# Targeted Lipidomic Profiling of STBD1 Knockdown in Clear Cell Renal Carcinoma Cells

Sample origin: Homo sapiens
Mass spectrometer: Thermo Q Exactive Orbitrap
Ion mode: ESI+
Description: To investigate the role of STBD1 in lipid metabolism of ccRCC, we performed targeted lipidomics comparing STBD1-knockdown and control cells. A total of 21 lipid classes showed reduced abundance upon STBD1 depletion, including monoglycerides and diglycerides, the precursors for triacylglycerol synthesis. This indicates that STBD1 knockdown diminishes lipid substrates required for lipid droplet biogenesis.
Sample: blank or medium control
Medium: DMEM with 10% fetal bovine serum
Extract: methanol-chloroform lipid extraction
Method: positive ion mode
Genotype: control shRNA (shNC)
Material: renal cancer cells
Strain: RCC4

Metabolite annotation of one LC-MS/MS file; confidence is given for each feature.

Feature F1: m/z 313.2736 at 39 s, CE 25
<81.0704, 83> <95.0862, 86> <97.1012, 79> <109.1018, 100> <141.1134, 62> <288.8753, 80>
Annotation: The ion is C19H37O3+.
Structure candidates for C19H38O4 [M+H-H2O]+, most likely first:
- 2,4-dihydroxyheptadecyl acetate, CCCCCCCCCCCCCC(O)CC(O)COC(C)=O: 12%
- other: 88%

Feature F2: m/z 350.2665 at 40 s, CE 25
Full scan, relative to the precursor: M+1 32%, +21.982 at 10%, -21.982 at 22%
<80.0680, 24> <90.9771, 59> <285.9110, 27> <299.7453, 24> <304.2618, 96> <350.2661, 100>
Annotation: Unknown.

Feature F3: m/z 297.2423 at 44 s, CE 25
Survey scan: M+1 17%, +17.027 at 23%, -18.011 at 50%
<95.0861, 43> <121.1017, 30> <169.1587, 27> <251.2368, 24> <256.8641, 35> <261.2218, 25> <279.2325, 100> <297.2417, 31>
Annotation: Fragment formulas: 279.2325 C18H31O2+, 169.1587 C11H21O+, 121.1017 C9H13+, 95.0861 C7H11+. The ion is C18H33O3+.

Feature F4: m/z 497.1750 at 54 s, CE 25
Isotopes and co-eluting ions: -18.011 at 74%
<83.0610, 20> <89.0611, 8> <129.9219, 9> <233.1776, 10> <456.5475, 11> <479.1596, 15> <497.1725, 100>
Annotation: No annotation.

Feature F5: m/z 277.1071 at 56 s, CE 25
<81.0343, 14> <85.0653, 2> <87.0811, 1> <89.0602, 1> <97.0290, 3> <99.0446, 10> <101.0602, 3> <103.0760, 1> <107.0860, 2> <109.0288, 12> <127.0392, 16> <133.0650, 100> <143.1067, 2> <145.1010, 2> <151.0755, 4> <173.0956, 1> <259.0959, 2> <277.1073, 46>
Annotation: Assigned ions: 133.0650 C9H9O+, 127.0392 C6H7O3+. The ion is C15H17O5+.

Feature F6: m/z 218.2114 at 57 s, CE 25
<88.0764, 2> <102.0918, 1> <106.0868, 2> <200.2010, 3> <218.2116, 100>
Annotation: The ion is C12H28NO2+.

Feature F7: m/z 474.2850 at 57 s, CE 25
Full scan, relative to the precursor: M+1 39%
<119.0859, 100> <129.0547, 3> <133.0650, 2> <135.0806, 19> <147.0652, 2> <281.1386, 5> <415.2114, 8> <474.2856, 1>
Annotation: The ion is C27H40NO6+.

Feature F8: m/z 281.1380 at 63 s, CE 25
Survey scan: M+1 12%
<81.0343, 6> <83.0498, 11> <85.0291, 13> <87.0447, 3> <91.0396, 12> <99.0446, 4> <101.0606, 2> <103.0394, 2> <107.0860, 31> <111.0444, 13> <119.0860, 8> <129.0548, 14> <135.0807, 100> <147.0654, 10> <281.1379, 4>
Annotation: The ion is C15H21O5+.
Structure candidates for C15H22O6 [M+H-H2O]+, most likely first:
- Cc1ccc(C2OC(CO)C(O)C(C(O)CO)O2)cc1C: 9%
- Cc1ccc(C2OCC(O)C(C(O)C(O)CO)O2)c(C)c1: 5%
- other: 86%

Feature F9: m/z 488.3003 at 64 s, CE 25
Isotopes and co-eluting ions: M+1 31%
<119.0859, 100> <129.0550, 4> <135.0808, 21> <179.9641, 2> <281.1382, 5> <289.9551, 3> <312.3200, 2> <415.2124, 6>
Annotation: The ion is C28H42NO6+.

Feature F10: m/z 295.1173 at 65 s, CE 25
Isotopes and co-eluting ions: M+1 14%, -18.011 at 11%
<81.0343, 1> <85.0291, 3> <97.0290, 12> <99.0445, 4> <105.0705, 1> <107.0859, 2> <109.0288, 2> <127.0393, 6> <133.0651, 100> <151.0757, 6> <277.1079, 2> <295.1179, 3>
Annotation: Fragment formulas: 151.0757 C9H11O2+, 133.0651 C9H9O+, 97.0290 C5H5O2+. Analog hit: 1-O-trans-cinnamoyl-beta-D-glucopyranose | O=C(C=Cc1ccccc1)OC1OC(CO)C(O)C(O)C1O | [M+H-H2O]+ | delta +2.0157 | +H2. Ion formula C15H19O6+. The formula is firmer than the structure.

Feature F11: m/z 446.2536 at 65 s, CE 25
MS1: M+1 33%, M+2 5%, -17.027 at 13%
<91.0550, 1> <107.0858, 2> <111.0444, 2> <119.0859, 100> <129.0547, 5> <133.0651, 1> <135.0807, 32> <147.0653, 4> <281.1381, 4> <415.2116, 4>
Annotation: Ion C25H36NO6+, likely [M+NH4]+ of C25H32O6; structure open.
Structure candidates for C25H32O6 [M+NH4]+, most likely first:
- Cc1ccc(C2OC(C(O)CO)C3OC(c4ccc(C)c(C)c4)OC(C)C3O2)cc1C: 13%
- Cc1ccc(C2OC3COC(c4ccc(C(C)C)cc4)OC3C(C(O)CO)O2)cc1C: 9%
- Cc1ccc(C2OCC3OC(c4ccc(C(C)C)cc4)OC(C(O)CO)C3O2)cc1C: 5%
- other: 73%

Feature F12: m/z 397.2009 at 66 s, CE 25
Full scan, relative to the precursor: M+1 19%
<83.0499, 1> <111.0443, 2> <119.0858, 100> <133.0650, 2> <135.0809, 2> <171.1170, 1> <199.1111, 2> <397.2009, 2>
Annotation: The ion is C24H29O5+.
Structure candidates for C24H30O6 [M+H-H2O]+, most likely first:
- Dimethyldibenzylidene sorbitol, Cc1ccc(C2OC3COC(c4ccc(C)c(C)c4)OC3C(C(O)CO)O2)cc1C: 21%
- Cc1ccc(C)c(C2OC3COC(c4cc(C)ccc4C)OC3C(C(O)CO)O2)c1: 7%
- other: 72%

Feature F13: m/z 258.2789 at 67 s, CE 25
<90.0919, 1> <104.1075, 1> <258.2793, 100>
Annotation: The ion is C16H36NO+.

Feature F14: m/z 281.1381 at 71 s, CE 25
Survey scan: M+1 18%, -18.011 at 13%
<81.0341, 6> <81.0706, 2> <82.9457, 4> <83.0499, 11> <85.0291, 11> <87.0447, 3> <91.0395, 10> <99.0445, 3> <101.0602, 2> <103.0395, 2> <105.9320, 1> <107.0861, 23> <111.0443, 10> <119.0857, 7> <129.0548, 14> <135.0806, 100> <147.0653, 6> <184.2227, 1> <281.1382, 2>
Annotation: Main product ions: 135.0806 C9H11O+, 129.0548 C6H9O3+, 107.0861 C8H11+, 85.0291 C4H5O2+. The ion is C15H21O5+.
Structure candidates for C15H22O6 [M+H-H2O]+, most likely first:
- Cc1ccc(C2OC(CO)C(O)C(C(O)CO)O2)cc1C: 9%
- Cc1ccc(C2OCC(O)C(C(O)C(O)CO)O2)c(C)c1: 5%
- other: 86%

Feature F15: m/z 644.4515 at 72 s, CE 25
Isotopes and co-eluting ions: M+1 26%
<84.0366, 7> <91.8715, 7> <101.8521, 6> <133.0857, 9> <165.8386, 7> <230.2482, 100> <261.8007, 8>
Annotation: Not annotated.

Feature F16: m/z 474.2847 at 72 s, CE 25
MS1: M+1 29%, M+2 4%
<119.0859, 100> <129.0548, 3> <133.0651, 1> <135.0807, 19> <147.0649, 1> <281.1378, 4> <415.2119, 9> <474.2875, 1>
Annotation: Fragment formulas: 135.0807 C9H11O+, 119.0859 C9H11+. The ion is C27H40NO6+.

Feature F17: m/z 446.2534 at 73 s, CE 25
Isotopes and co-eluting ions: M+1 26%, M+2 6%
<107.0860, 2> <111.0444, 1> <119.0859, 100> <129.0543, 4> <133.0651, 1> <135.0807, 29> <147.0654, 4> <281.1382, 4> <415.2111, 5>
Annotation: Ion C25H36NO6+, likely [M+NH4]+ of C25H32O6; structure open.
Structure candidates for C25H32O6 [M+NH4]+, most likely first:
- Cc1ccc(C2OC(C(O)CO)C3OC(c4ccc(C)c(C)c4)OC(C)C3O2)cc1C: 13%
- Cc1ccc(C2OC3COC(c4ccc(C(C)C)cc4)OC3C(C(O)CO)O2)cc1C: 9%
- Cc1ccc(C2OCC3OC(c4ccc(C(C)C)cc4)OC(C(O)CO)C3O2)cc1C: 5%
- other: 73%

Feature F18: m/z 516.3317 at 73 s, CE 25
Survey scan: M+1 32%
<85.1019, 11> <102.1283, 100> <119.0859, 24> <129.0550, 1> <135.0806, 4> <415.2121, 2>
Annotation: The ion is best explained as C30H46NO6+.
